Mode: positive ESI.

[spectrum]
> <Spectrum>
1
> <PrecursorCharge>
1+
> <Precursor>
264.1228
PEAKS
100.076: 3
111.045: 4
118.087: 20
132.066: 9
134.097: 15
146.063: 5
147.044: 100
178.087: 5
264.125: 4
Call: Ion C14H18NO4+, likely [M+H]+ of C14H17NO4; structure open. Retention time: 10.7 min.
Peaks:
  111.045: C6H7O2+
  118.087: C5H12NO2+
  132.066: C5H10NO3+
  134.097: C9H12N+
  147.044: C9H7O2+
  178.087: C10H12NO2+ loss of C4H6O2
  264.125: precursor

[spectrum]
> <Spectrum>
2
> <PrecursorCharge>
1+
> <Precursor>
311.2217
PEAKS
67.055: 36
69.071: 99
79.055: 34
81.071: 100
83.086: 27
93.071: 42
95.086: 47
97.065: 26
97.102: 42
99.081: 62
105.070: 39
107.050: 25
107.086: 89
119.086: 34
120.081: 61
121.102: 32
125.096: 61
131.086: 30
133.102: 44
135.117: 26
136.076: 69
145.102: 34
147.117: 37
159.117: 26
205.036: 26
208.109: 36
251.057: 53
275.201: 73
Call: Level 4: C18H31O4+. Retention time: 10.7 min.
Peaks:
  67.055: C5H7+
  69.071: C5H9+
  79.055: C6H7+
  81.071: C6H9+
  83.086: C6H11+
  93.071: C7H9+
  95.086: C7H11+
  97.065: C6H9O+
  97.102: C7H13+
  99.081: C6H11O+
  105.070: C8H9+
  107.050: C7H7O+
  107.086: C8H11+
  119.086: C9H11+
  121.102: C9H13+
  125.096: C8H13O+
  131.086: C10H11+
  133.102: C10H13+
  135.117: C10H15+
  145.102: C11H13+
  147.117: C11H15+
  159.117: C12H15+
  275.201: C18H27O2+ loss of 2 H2O

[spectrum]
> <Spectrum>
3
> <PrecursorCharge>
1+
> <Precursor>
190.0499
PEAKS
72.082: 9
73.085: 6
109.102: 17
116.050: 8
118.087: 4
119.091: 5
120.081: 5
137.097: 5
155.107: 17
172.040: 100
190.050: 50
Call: Ion C10H8NO3+, likely [M+H]+ of C10H7NO3; structure open. Retention time: 10.7 min.
Peaks:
  116.050: C8H6N+ loss of C2H2O3
  172.040: C10H6NO2+ loss of H2O
  190.050: precursor

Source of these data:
Species: Mus musculus
Instrument: Q-Exactive
Preparation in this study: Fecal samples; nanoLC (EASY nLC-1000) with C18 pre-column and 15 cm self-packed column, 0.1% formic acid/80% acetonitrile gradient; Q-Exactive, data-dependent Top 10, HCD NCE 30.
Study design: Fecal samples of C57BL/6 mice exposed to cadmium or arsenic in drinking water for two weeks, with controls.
Method: nanoLC Q-Exactive positive DDA
Medium: drinking water
Material: feces
Strain: C57BL/6
Time: 2 weeks exposure
Dataset: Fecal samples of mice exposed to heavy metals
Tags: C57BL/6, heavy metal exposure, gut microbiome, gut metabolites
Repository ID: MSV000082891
